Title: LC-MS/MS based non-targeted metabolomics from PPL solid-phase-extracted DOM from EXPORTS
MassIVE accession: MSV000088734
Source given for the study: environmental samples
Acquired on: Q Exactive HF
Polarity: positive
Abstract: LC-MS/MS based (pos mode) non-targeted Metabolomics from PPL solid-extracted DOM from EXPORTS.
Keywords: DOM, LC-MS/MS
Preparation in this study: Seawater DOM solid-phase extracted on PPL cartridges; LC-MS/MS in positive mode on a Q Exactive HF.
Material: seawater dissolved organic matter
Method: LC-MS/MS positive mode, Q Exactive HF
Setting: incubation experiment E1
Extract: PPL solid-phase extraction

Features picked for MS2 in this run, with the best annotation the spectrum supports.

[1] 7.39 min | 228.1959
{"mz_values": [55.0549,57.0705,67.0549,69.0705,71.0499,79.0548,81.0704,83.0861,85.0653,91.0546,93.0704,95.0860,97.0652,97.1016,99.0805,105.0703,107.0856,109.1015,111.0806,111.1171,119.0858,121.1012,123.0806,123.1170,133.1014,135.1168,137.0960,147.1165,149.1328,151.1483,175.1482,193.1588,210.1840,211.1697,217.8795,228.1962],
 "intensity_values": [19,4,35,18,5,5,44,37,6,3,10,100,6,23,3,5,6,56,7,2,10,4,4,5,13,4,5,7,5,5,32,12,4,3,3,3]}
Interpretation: Ion formula C13H26NO2+; adduct and structure open. Class: Fatty Acyls.

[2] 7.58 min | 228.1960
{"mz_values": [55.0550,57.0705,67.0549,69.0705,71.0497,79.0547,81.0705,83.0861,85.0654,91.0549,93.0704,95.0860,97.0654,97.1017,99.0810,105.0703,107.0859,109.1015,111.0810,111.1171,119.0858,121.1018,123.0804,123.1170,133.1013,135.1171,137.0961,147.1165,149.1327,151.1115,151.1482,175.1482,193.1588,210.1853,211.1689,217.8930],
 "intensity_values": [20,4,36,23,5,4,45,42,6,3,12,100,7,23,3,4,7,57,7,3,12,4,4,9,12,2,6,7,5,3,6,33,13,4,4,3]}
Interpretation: Ion formula C13H26NO2+; adduct and structure open. Class: Fatty Acyls.

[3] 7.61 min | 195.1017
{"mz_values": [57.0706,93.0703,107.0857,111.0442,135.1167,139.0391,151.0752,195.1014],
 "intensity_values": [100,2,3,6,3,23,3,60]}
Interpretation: Fragments: 139.0391 C7H7O3+, 57.0706 C4H9+. Likely formula C11H14O3 ([M+H]+, ion C11H15O3+).

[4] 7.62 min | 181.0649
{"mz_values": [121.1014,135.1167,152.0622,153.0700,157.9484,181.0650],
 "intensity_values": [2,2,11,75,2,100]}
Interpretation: Ion formula C13H9O+; adduct and structure open.

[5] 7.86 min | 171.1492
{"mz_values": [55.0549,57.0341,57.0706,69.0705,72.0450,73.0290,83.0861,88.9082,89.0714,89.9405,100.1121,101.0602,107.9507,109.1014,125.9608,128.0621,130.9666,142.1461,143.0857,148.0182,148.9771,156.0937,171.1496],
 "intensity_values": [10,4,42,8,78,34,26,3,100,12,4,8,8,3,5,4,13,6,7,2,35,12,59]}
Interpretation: Likely formula C9H18N2O ([M+H]+, ion C9H19N2O+).
Possible structures for C9H18N2O [M+H]+ (probability): 3-Cyclohexyl-1,1-dimethylurea, CN(C)C(=O)NC1CCCCC1 0.26; none of these 0.74

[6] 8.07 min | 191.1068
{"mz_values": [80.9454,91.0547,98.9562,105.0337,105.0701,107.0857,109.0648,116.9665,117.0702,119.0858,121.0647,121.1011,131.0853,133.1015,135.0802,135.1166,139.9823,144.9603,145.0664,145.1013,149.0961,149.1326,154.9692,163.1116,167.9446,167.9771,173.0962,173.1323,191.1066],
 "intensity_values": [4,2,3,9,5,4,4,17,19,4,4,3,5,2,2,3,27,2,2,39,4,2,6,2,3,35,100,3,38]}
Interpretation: Ion formula C12H15O2+; adduct and structure open.
Possible structures for C12H14O2 [M+H]+ (probability): Ligustilide, CCCC=C1OC(=O)C2=C1CCC=C2 0.14; none of these 0.86

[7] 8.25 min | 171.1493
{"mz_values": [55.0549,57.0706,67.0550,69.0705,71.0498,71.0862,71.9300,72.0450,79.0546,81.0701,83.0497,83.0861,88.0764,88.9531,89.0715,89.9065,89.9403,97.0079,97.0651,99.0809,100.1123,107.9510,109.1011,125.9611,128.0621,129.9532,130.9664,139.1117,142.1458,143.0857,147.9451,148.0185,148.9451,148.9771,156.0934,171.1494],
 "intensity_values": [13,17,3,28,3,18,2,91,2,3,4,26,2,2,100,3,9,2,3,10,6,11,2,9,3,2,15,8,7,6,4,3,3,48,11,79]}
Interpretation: Likely formula C9H18N2O ([M+H]+, ion C9H19N2O+).
Possible structures for C9H18N2O [M+H]+ (probability): 3-Cyclohexyl-1,1-dimethylurea, CN(C)C(=O)NC1CCCCC1 0.26; none of these 0.74

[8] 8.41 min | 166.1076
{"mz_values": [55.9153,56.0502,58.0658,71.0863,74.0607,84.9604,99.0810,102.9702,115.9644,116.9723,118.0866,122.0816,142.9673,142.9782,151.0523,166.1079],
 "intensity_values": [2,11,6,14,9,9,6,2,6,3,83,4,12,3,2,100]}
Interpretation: Fragments: 122.0816 C4H12NO3+, 118.0866 C5H12NO2+, 74.0607 C3H8NO+, 71.0863 C5H11+, 58.0658 C3H8N+, 56.0502 C3H6N+. Ion formula C6H16NO4+; adduct and structure open.
Possible structures for C6H15NO4 [M+H]+ (probability): 2-hydroxy-N,N-bis(2-hydroxyethyl)ethanamine oxide, [O-][N+](CCO)(CCO)CCO 0.48; none of these 0.52

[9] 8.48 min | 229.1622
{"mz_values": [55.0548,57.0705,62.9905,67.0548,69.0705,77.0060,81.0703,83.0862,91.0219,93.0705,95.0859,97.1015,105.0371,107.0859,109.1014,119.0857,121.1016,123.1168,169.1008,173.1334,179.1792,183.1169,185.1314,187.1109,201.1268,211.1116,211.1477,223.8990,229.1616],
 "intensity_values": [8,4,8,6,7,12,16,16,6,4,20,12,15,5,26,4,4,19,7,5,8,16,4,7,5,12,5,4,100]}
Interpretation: Fragments: 123.1168 C9H15+, 109.1014 C8H13+, 105.0371 C4H9OS+, 95.0859 C7H11+, 83.0862 C6H11+, 81.0703 C6H9+. Best ion formula, uncertain: C13H25OS+.

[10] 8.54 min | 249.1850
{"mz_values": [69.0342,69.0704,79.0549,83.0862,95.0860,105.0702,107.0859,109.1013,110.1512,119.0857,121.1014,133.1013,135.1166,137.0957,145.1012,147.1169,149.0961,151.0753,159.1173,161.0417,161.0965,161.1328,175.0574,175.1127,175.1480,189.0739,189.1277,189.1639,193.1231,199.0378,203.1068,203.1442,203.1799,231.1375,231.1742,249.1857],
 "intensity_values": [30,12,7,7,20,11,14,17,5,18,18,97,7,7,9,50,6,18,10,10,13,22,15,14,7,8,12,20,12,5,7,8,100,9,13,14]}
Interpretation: Fragments: 203.1799 C15H23+, 147.1169 C11H15+, 133.1013 C10H13+, 69.0342 C4H5O+. Likely formula C16H24O2 ([M+H]+, ion C16H25O2+).

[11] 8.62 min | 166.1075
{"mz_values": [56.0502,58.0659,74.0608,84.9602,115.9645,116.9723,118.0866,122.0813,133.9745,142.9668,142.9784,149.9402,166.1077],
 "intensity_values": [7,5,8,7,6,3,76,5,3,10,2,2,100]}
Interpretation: Ion formula C6H16NO4+; adduct and structure open.
Possible structures for C6H15NO4 [M+H]+ (probability): 2-hydroxy-N,N-bis(2-hydroxyethyl)ethanamine oxide, [O-][N+](CCO)(CCO)CCO 0.48; none of these 0.52

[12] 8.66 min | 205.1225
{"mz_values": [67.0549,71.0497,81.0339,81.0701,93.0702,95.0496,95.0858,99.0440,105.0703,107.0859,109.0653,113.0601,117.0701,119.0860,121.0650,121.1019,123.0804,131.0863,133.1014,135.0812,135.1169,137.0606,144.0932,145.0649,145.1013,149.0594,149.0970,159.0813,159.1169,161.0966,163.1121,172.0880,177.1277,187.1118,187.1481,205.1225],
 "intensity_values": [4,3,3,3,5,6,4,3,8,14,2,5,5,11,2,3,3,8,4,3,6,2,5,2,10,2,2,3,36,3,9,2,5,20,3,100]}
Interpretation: Ion formula C13H17O2+; adduct and structure open.

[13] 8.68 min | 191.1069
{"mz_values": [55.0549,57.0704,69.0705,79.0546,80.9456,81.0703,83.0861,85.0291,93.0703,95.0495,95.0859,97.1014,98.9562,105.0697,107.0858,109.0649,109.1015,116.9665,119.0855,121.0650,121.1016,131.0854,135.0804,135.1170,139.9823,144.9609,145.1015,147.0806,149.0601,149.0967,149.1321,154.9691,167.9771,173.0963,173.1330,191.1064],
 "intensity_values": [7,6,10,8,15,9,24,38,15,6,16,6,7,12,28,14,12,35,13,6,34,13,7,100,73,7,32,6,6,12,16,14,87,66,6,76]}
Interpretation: Ion formula C12H15O2+; adduct and structure open.

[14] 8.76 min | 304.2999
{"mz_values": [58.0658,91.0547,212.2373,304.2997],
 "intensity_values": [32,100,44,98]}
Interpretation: Main product ions: 212.2373 C14H30N+, 91.0547 C7H7+, 58.0658 C3H8N+. Benzododecinium, CCCCCCCCCCCC[N+](C)(C)Cc1ccccc1 or a close isomer (C21H38N, [M]+). Class: Benzene and substituted derivatives.
Possible structures for C21H38N [M]+ (probability): Benzododecinium, CCCCCCCCCCCC[N+](C)(C)Cc1ccccc1 0.97; none of these 0.03

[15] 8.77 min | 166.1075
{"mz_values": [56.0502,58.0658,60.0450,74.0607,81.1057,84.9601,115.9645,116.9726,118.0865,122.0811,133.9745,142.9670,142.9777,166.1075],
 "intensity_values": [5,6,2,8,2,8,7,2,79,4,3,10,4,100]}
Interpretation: Ion formula C6H16NO4+; adduct and structure open.
Possible structures for C6H15NO4 [M+H]+ (probability): 2-hydroxy-N,N-bis(2-hydroxyethyl)ethanamine oxide, [O-][N+](CCO)(CCO)CCO 0.48; none of these 0.52

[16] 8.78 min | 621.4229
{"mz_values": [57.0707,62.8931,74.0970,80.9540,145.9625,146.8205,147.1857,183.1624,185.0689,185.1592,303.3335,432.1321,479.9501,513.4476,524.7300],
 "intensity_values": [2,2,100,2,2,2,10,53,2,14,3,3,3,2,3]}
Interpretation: No annotation.

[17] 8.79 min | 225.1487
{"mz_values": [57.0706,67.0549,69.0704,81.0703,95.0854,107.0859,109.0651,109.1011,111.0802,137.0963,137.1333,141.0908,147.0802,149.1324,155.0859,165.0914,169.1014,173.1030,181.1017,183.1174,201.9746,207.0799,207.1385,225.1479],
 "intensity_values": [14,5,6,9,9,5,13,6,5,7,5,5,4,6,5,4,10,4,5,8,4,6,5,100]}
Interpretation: Likely formula C13H20O3 ([M+H]+, ion C13H21O3+).
Possible structures for C13H20O3 [M+H]+ (probability): Furfuryl octanoate, CCCCCCCC(=O)OCc1ccco1 0.41; none of these 0.59

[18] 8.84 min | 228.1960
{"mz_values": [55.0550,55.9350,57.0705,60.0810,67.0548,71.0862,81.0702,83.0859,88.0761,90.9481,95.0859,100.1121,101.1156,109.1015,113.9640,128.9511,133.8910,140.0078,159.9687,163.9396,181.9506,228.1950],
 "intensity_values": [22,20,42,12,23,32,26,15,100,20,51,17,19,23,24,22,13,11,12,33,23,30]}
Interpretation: Assigned ions: 95.0859 C7H11+, 88.0761 C4H10NO+, 71.0862 C5H11+, 57.0705 C4H9+. Ion formula C13H26NO2+; adduct and structure open.
Possible structures for C13H25NO2 [M+H]+ (probability): 4-Nonanoylmorpholine, CCCCCCCCC(=O)N1CCOCC1 0.10; none of these 0.90
